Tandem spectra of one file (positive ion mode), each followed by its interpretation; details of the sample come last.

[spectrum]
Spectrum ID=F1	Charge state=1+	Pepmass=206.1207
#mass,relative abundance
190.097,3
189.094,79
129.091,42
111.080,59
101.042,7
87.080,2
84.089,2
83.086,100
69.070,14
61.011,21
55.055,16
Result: Tentative composition C9H20NO2S+. Estimated probability 0.63. Retention time: 161 s.
Peaks: 189.094 C9H17O2S+ loss of NH3; 129.091 C7H13O2+ loss of C2H7NS; 111.080 C7H11O+ loss of C2H9NOS; 101.042 C5H9S+; 83.086 C6H11+; 69.070 C5H9+; 61.011 C2H5S+; 55.055 C4H7+

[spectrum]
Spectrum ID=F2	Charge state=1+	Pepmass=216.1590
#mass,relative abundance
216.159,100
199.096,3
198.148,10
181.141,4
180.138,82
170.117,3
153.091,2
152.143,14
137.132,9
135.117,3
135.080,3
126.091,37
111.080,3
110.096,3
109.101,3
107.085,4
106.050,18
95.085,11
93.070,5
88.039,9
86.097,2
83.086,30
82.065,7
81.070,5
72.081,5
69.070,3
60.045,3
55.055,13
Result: The ion is C11H22NO3+. Estimated probability 1.00. Retention time: 155 s.
Peaks: 216.159 precursor; 198.148 C11H20NO2+ loss of H2O; 180.138 C11H18NO+ loss of 2 H2O; 152.143 C10H18N+ loss of CH2O2 + H2O; 137.132 C10H17+ loss of CH5NO3; 126.091 C7H12NO+ loss of C4H10O2; 107.085 C8H11+; 106.050 C3H8NO3+; 95.085 C7H11+; 93.070 C7H9+; 88.039 C3H6NO2+; 83.086 C6H11+; 82.065 C5H8N+; 81.070 C6H9+; 72.081 C4H10N+; 60.045 C2H6NO+; 55.055 C4H7+

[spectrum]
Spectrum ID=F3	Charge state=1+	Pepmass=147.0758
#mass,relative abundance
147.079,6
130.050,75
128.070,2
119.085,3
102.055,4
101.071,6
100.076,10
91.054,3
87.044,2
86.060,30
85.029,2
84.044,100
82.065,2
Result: [M+H]+, C5H10N2O3, N=C(O)CCC(N)C(=O)O, Glutamine [level 2]. Belongs to Organic acids and derivatives / Carboxylic acids and derivatives. Retention time: 158 s.
Peaks: 130.050 C5H8NO3+ loss of NH3; 102.055 C4H8NO2+ loss of CH3NO; 101.071 C4H9N2O+ loss of CH2O2; 85.029 C4H5O2+ loss of CH6N2O; 84.044 C4H6NO+ loss of CH5NO2

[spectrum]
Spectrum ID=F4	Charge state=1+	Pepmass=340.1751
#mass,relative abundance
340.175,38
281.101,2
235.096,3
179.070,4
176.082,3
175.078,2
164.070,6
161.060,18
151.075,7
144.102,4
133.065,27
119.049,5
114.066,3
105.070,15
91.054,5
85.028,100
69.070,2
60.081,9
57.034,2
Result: The ion is C17H26NO6+. Class: Fatty Acyls. Estimated probability 1.00. Retention time: 146 s.
Peaks: 340.175 precursor; 179.070 C10H11O3+; 164.070 C9H10NO2+; 161.060 C10H9O2+; 151.075 C9H11O2+; 144.102 C7H14NO2+; 133.065 C9H9O+; 119.049 C8H7O+; 105.070 C8H9+; 91.054 C7H7+; 85.028 C4H5O2+; 60.081 C3H10N+

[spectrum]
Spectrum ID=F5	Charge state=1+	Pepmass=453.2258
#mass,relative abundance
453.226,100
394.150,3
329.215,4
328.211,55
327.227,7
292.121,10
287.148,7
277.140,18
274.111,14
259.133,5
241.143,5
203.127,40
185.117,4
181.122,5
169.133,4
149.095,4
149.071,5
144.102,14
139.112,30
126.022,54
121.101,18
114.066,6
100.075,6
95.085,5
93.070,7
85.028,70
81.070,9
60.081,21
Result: C19H37N2O8S+; most likely C19H36N2O8S as [M+H]+. No structure assigned. Class: Fatty Acyls. Estimated probability 0.96. Retention time: 160 s.
Structure candidates for C19H36N2O8S [M+H]+, most likely first: C[N+](C)(C)CC(CC(=O)[O-])OC(=O)CCCCCCCCC(=O)NCCS(=O)(=O)O (in silico) 0.11; CCCCCCCC(C(=O)NCCS(=O)(=O)O)C(=O)OC(CC(=O)[O-])C[N+](C)(C)C (in silico) 0.04; not listed 0.85
Peaks: 453.226 precursor; 328.211 C17H30NO5+; 327.227 C17H31N2O4+; 292.121 C12H22NO5S+; 287.148 C14H23O6+; 277.140 C11H21N2O6+; 274.111 C12H20NO4S+; 259.133 C16H19O3+; 241.143 C13H21O4+; 203.127 C10H19O4+; 185.117 C10H17O3+; 181.122 C11H17O2+; 169.133 C9H17N2O+; 149.095 C10H13O+; 149.071 C8H9N2O+; 144.102 C7H14NO2+; 139.112 C9H15O+; 126.022 C2H8NO3S+; 121.101 C9H13+; 100.075 C5H10NO+; 95.085 C7H11+; 93.070 C7H9+; 85.028 C4H5O2+; 81.070 C6H9+; 60.081 C3H10N+

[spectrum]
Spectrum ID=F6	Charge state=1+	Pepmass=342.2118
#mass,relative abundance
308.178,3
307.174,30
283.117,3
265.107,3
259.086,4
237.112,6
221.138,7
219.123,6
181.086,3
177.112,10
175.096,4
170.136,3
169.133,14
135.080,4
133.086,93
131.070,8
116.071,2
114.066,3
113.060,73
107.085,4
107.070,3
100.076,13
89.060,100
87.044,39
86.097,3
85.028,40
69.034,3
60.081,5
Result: C14H32NO8+; most likely C14H28O8 as [M+NH4]+. No structure assigned. Class: Organooxygen compounds. Estimated probability 0.98. Retention time: 149 s.
Peaks: 307.174 C14H27O7+ loss of H2O + NH3; 221.138 C10H21O5+; 177.112 C8H17O4+; 175.096 C8H15O4+; 135.080 C9H11O+; 133.086 C6H13O3+; 131.070 C6H11O3+; 113.060 C6H9O2+; 89.060 C4H9O2+; 87.044 C4H7O2+; 85.028 C4H5O2+

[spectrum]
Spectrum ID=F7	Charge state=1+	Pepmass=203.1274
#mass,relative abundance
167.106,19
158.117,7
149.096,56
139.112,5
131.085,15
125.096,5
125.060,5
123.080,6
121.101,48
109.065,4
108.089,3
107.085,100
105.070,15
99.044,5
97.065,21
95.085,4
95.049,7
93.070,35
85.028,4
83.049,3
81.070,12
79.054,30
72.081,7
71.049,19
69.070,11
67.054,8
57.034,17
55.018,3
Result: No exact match. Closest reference: Decarestrictine D, CC1CC(O)C=CC(O)C(O)CC(=O)O1 ([M+H]+ 217.1071), shifted by -13.9793 (+H2 -O). That gives C10H18O4 ([M+H]+). The formula is firmer than the structure. Retention time: 148 s.
Peaks: 167.106 C10H15O2+ loss of 2 H2O; 149.096 C10H13O+ loss of 3 H2O; 139.112 C9H15O+ loss of CH2O2 + H2O; 131.085 C10H11+ loss of H8O4; 125.096 C8H13O+ loss of C2H6O3; 125.060 C7H9O2+ loss of C3H10O2; 123.080 C8H11O+ loss of C2H8O3; 121.101 C9H13+ loss of CH6O4; 109.065 C7H9O+ loss of C3H10O3; 107.085 C8H11+ loss of C2H8O4; 105.070 C8H9+ loss of C2H10O4; 97.065 C6H9O+; 95.085 C7H11+; 95.049 C6H7O+; 93.070 C7H9+; 85.028 C4H5O2+; 83.049 C5H7O+; 81.070 C6H9+; 79.054 C6H7+; 71.049 C4H7O+; 69.070 C5H9+; 67.054 C5H7+; 57.034 C3H5O+; 55.018 C3H3O+

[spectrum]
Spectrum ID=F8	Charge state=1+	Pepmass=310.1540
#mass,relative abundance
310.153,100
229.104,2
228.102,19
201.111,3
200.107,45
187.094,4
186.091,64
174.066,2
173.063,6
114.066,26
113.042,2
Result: C18H20N3O2+; most likely C18H19N3O2 as [M+H]+. No structure assigned. Class: Indoles and derivatives. Estimated probability 0.90. Retention time: 147 s.
Structure candidates for C18H19N3O2 [M+H]+, most likely first: Cc1nccn1CC1CCc2c(c3cccc(O)c3n2C)C1=O 0.27; Cc1nccn1CC1CCc2c(c3ccc(O)cc3n2C)C1=O 0.13; Cc1nccn1CC1CCc2c(c3cc(O)ccc3n2C)C1=O 0.10; not listed 0.50
Peaks: 310.153 precursor; 228.102 C14H14NO2+ loss of C4H6N2; 200.107 C13H14NO+; 186.091 C12H12NO+; 114.066 C4H8N3O+

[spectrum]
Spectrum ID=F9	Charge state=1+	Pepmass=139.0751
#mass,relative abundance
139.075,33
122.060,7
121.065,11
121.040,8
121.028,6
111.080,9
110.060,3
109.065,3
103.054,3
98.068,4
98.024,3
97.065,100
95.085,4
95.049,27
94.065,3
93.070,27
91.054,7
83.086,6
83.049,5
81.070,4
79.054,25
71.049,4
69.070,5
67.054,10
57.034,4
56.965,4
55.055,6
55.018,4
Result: The ion is C8H11O2+. Estimated probability 1.00. Retention time: 149 s.
Peaks: 139.075 precursor; 121.065 C8H9O+ loss of H2O; 111.080 C7H11O+ loss of CO; 97.065 C6H9O+ loss of C2H2O; 95.049 C6H7O+ loss of C2H4O; 93.070 C7H9+ loss of CH2O2; 91.054 C7H7+ loss of CH4O2; 83.086 C6H11+ loss of C2O2; 83.049 C5H7O+ loss of C3H4O; 79.054 C6H7+ loss of C2H4O2; 71.049 C4H7O+ loss of C4H4O; 69.070 C5H9+ loss of C3H2O2; 67.054 C5H7+ loss of C3H4O2; 57.034 C3H5O+ loss of C5H6O; 55.055 C4H7+ loss of C4H4O2

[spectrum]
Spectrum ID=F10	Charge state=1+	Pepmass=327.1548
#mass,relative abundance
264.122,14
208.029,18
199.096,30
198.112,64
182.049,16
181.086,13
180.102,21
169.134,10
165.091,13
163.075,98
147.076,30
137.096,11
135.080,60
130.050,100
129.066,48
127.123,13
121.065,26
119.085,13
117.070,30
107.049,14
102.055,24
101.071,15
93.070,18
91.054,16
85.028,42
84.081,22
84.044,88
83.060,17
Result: C15H23N2O6+; most likely C15H22N2O6 as [M+H]+. No structure assigned. Class: Carboxylic acids and derivatives. Estimated probability 0.92. Retention time: 148 s.
Peaks: 264.122 C14H18NO4+ loss of CH5NO2; 199.096 C10H15O4+; 198.112 C10H16NO3+; 181.086 C10H13O3+; 180.102 C10H14NO2+; 169.134 C9H17N2O+; 165.091 C10H13O2+; 163.075 C10H11O2+; 147.076 C5H11N2O3+; 137.096 C9H13O+; 135.080 C9H11O+; 130.050 C5H8NO3+; 129.066 C5H9N2O2+; 127.123 C7H15N2+; 121.065 C8H9O+; 119.085 C9H11+; 117.070 C9H9+; 107.049 C7H7O+; 102.055 C4H8NO2+; 101.071 C4H9N2O+; 93.070 C7H9+; 91.054 C7H7+; 85.028 C4H5O2+; 84.081 C5H10N+; 84.044 C4H6NO+; 83.060 C4H7N2+

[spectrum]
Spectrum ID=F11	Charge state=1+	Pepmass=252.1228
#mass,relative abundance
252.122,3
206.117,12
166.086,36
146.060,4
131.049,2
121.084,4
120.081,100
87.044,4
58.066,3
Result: C13H18NO4+; most likely C13H17NO4 as [M+H]+. No structure assigned. Class: Carboxylic acids and derivatives. Estimated probability 0.99. Retention time: 157 s.
Peaks: 252.122 precursor; 206.117 C12H16NO2+ loss of CH2O2; 166.086 C9H12NO2+ loss of C4H6O2; 146.060 C9H8NO+; 120.081 C8H10N+; 87.044 C4H7O2+

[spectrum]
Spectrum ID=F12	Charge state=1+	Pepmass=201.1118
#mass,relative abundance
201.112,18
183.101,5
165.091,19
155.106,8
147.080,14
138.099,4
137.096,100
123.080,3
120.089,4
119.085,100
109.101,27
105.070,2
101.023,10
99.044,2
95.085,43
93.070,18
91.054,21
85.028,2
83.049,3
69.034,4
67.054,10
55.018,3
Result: Level 3: related to the [M+H]+ ion of Azelaic acid, O=C(O)CCCCCCCC(=O)O, with +C (+12.0000 Da). Likely C10H16O4, observed as [M+H]+. Treat the relationship as a lead only. Retention time: 161 s.
Peaks: 201.112 precursor; 183.101 C10H15O3+ loss of H2O; 165.091 C10H13O2+ loss of 2 H2O; 155.106 C9H15O2+ loss of CH2O2; 147.080 C10H11O+ loss of 3 H2O; 137.096 C9H13O+ loss of CH2O2 + H2O; 123.080 C8H11O+ loss of C2H6O3; 119.085 C9H11+ loss of CH6O4; 109.101 C8H13+ loss of C2H4O4; 105.070 C8H9+ loss of C2H8O4; 99.044 C5H7O2+; 95.085 C7H11+; 93.070 C7H9+; 91.054 C7H7+; 85.028 C4H5O2+; 83.049 C5H7O+; 69.034 C4H5O+; 67.054 C5H7+; 55.018 C3H3O+

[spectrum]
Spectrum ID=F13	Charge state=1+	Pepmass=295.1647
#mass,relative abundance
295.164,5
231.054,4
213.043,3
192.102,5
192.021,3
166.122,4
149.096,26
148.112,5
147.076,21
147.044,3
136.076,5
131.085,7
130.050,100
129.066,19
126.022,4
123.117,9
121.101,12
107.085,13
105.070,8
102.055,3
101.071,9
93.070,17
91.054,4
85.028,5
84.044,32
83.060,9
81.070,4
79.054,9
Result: C15H23N2O4+; most likely C15H22N2O4 as [M+H]+. No structure assigned. Class: Carboxylic acids and derivatives. Estimated probability 0.94. Retention time: 152 s.
Peaks: 295.164 precursor; 192.102 C11H14NO2+; 166.122 C10H16NO+; 149.096 C10H13O+; 148.112 C10H14N+; 147.076 C5H11N2O3+; 136.076 C8H10NO+; 131.085 C10H11+; 130.050 C5H8NO3+; 129.066 C5H9N2O2+; 123.117 C9H15+; 121.101 C9H13+; 107.085 C8H11+; 105.070 C8H9+; 101.071 C4H9N2O+; 93.070 C7H9+; 91.054 C7H7+; 85.028 C4H5O2+; 84.044 C4H6NO+; 83.060 C4H7N2+; 81.070 C6H9+; 79.054 C6H7+

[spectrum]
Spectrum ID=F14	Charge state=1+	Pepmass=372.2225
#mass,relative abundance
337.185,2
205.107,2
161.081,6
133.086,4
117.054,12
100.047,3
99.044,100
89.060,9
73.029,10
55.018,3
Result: C15H34NO9+; most likely C15H30O9 as [M+NH4]+. No structure assigned. Class: Carboxylic acids and derivatives. Estimated probability 0.98. Retention time: 147 s.
Structure candidates for C15H30O9 [M+NH4]+, most likely first: O=C(O)CCOCCOCCOCCOCCOCCOCCO 0.30; O=C(CCOCCOCCOCCO)OCCOCCOCCO (in silico) 0.08; not listed 0.62
Peaks: 161.081 C7H13O4+; 133.086 C6H13O3+; 117.054 C5H9O3+; 99.044 C5H7O2+; 89.060 C4H9O2+; 73.029 C3H5O2+

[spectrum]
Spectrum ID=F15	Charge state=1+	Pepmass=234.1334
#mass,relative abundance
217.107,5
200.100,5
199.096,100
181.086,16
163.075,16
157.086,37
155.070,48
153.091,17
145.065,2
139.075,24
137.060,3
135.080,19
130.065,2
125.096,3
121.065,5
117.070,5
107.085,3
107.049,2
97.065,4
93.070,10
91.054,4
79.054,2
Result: The ion is C10H20NO5+. Estimated probability 1.00. Retention time: 149 s.
Peaks: 217.107 C10H17O5+ loss of NH3; 199.096 C10H15O4+ loss of H2O + NH3; 181.086 C10H13O3+ loss of 2 H2O + NH3; 163.075 C10H11O2+ loss of H9NO3; 157.086 C8H13O3+ loss of C2H7NO2; 155.070 C8H11O3+ loss of C2H9NO2; 153.091 C9H13O2+ loss of CH7NO3; 139.075 C8H11O2+ loss of C2H9NO3; 135.080 C9H11O+ loss of CH9NO4; 121.065 C8H9O+; 117.070 C9H9+; 93.070 C7H9+

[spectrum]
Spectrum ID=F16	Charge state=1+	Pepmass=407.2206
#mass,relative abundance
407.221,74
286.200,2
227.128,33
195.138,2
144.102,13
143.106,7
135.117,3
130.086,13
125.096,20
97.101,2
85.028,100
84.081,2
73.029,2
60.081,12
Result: C18H35N2O6S+; most likely C18H34N2O6S as [M+H]+. No structure assigned. Estimated probability 0.91. Retention time: 151 s.
Structure candidates for C18H34N2O6S [M+H]+, most likely first: CCCCCC(CC(=O)OC(CC(=O)[O-])C[N+](C)(C)C)SCC(N)C(=O)O (in silico) 0.19; not listed 0.81
Peaks: 407.221 precursor; 227.128 C12H19O4+; 144.102 C7H14NO2+; 143.106 C8H15O2+; 130.086 C6H12NO2+; 125.096 C8H13O+; 85.028 C4H5O2+; 60.081 C3H10N+

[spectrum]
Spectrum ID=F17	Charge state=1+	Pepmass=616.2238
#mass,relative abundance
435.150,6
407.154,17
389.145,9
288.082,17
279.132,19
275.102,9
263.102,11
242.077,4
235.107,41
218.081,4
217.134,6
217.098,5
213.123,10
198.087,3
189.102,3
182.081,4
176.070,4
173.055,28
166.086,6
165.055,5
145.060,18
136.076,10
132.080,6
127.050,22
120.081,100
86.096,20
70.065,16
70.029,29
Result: C28H34N5O11+; most likely C28H33N5O11 as [M+H]+. No structure assigned. Class: Polypeptides. Estimated probability 0.98. Retention time: 159 s.
Structure candidates for C28H33N5O11 [M+H]+, most likely first: NC(CC(=O)O)C(=O)NCC(=O)NC(CC(=O)O)C(=O)NC(Cc1ccccc1)C(=O)NC(Cc1ccc(O)cc1)C(=O)O (in silico) 0.21; not listed 0.79
Peaks: 435.150 C19H23N4O8+; 407.154 C17H27O11+; 275.102 C14H15N2O4+; 263.102 C13H15N2O4+; 242.077 C9H12N3O5+; 235.107 C12H15N2O3+; 217.134 C13H17N2O+; 217.098 C12H13N2O2+; 213.123 C10H17N2O3+; 182.081 C9H12NO3+; 176.070 C10H10NO2+; 173.055 C6H9N2O4+; 166.086 C9H12NO2+; 165.055 C9H9O3+; 145.060 C5H9N2O3+; 136.076 C8H10NO+; 132.080 C9H10N+; 127.050 C5H7N2O2+; 120.081 C8H10N+; 86.096 C5H12N+; 70.065 C4H8N+; 70.029 C3H4NO+

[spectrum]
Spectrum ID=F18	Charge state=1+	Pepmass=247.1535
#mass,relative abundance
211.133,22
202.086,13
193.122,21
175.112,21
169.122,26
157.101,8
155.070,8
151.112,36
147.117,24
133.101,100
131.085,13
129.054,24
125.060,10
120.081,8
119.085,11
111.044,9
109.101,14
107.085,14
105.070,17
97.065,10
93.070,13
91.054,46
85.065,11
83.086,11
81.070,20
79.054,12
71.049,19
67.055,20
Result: The ion is C12H23O5+. Estimated probability 0.93. Retention time: 159 s.
Peaks: 211.133 C12H19O3+ loss of 2 H2O; 193.122 C12H17O2+ loss of 3 H2O; 175.112 C12H15O+ loss of H8O4; 169.122 C10H17O2+ loss of C2H6O3; 157.101 C12H13+ loss of H10O5; 151.112 C10H15O+ loss of C2H8O4; 147.117 C11H15+; 133.101 C10H13+; 131.085 C10H11+; 129.054 C6H9O3+; 125.060 C7H9O2+; 119.085 C9H11+; 111.044 C6H7O2+; 109.101 C8H13+; 107.085 C8H11+; 105.070 C8H9+; 97.065 C6H9O+; 93.070 C7H9+; 91.054 C7H7+; 85.065 C5H9O+; 83.086 C6H11+; 81.070 C6H9+; 79.054 C6H7+; 71.049 C4H7O+; 67.055 C5H7+

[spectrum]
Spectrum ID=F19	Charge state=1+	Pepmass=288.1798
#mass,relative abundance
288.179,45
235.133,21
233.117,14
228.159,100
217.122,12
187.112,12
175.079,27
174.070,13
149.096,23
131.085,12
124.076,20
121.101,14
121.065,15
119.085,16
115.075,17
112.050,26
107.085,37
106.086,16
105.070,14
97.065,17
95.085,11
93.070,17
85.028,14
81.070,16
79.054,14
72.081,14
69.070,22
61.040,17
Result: Tentative composition C14H26NO5+. Estimated probability 0.85. Retention time: 151 s.
Peaks: 288.179 precursor; 235.133 C14H19O3+ loss of 2 H2O + NH3; 228.159 C12H22NO3+ loss of C2H4O2; 217.122 C14H17O2+ loss of H9NO3; 187.112 C13H15O+; 149.096 C10H13O+; 131.085 C10H11+; 124.076 C7H10NO+; 121.101 C9H13+; 121.065 C8H9O+; 119.085 C9H11+; 115.075 C6H11O2+; 107.085 C8H11+; 106.086 C4H12NO2+; 105.070 C8H9+; 97.065 C6H9O+; 95.085 C7H11+; 93.070 C7H9+; 85.028 C4H5O2+; 81.070 C6H9+; 79.054 C6H7+; 72.081 C4H10N+; 69.070 C5H9+

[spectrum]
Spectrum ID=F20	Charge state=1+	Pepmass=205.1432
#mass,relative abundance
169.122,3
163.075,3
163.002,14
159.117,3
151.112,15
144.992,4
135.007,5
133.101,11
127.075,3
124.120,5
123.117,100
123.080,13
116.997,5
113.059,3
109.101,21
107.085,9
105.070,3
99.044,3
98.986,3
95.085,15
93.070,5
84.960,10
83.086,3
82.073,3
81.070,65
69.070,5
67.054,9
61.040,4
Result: C10H21O4+; most likely C10H20O4 as [M+H]+. No structure assigned. Estimated probability 0.98. Retention time: 155 s.
Peaks: 151.112 C10H15O+ loss of 3 H2O; 133.101 C10H13+ loss of H8O4; 123.117 C9H15+ loss of CH6O4; 123.080 C8H11O+ loss of C2H10O3; 109.101 C8H13+ loss of C2H8O4; 107.085 C8H11+ loss of C2H10O4; 95.085 C7H11+; 93.070 C7H9+; 81.070 C6H9+; 69.070 C5H9+; 67.054 C5H7+

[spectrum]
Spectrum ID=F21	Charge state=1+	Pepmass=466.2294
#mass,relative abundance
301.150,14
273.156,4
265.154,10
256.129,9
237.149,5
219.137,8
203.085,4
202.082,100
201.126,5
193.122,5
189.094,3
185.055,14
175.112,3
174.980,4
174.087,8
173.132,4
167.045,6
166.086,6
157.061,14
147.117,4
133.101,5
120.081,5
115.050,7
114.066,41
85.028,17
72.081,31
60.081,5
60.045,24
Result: C21H32N5O7+; most likely C21H31N5O7 as [M+H]+. No structure assigned. Class: Polypeptides. Estimated probability 0.97. Retention time: 153 s.
Structure candidates for C21H31N5O7 [M+H]+, most likely first: CC(C)C(NC(=O)C(CC(N)=O)NC(=O)C(N)CO)C(=O)NC(Cc1ccccc1)C(=O)O (in silico) 0.22; not listed 0.78
Peaks: 301.150 C12H21N4O5+; 265.154 C14H21N2O3+; 256.129 C11H18N3O4+; 237.149 C14H21O3+; 219.137 C14H19O2+; 202.082 C7H12N3O4+; 193.122 C12H17O2+; 185.055 C7H9N2O4+; 174.087 C6H12N3O3+; 173.132 C13H17+; 167.045 C7H7N2O3+; 166.086 C9H12NO2+; 157.061 C6H9N2O3+; 147.117 C11H15+; 133.101 C10H13+; 120.081 C8H10N+; 115.050 C4H7N2O2+; 114.066 C4H8N3O+; 85.028 C4H5O2+; 72.081 C4H10N+; 60.081 C3H10N+; 60.045 C2H6NO+

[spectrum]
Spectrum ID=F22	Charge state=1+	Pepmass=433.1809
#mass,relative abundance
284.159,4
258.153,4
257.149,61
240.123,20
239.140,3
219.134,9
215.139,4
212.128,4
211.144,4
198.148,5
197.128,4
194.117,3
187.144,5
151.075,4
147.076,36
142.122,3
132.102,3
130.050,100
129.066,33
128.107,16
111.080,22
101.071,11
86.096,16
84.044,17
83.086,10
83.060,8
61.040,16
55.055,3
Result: C18H29N2O10+; most likely C18H28N2O10 as [M+H]+. No structure assigned. Class: Carboxylic acids and derivatives. Estimated probability 0.94. Retention time: 154 s.
Peaks: 257.149 C12H21N2O4+; 240.123 C12H18NO4+; 219.134 C9H19N2O4+; 212.128 C11H18NO3+; 211.144 C11H19N2O2+; 198.148 C11H20NO2+; 187.144 C9H19N2O2+; 151.075 C9H11O2+; 147.076 C5H11N2O3+; 130.050 C5H8NO3+; 129.066 C5H9N2O2+; 128.107 C7H14NO+; 111.080 C7H11O+; 101.071 C4H9N2O+; 86.096 C5H12N+; 84.044 C4H6NO+; 83.086 C6H11+; 83.060 C4H7N2+

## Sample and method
Source: Homo sapiens
Mass spectrometer: Q Exactive
Method: C18 RP-UHPLC, positive mode, Q Exactive
Material: urine
Clinical group: type 1 diabetes, overweight
Data set: IIN - Seed Urine Data
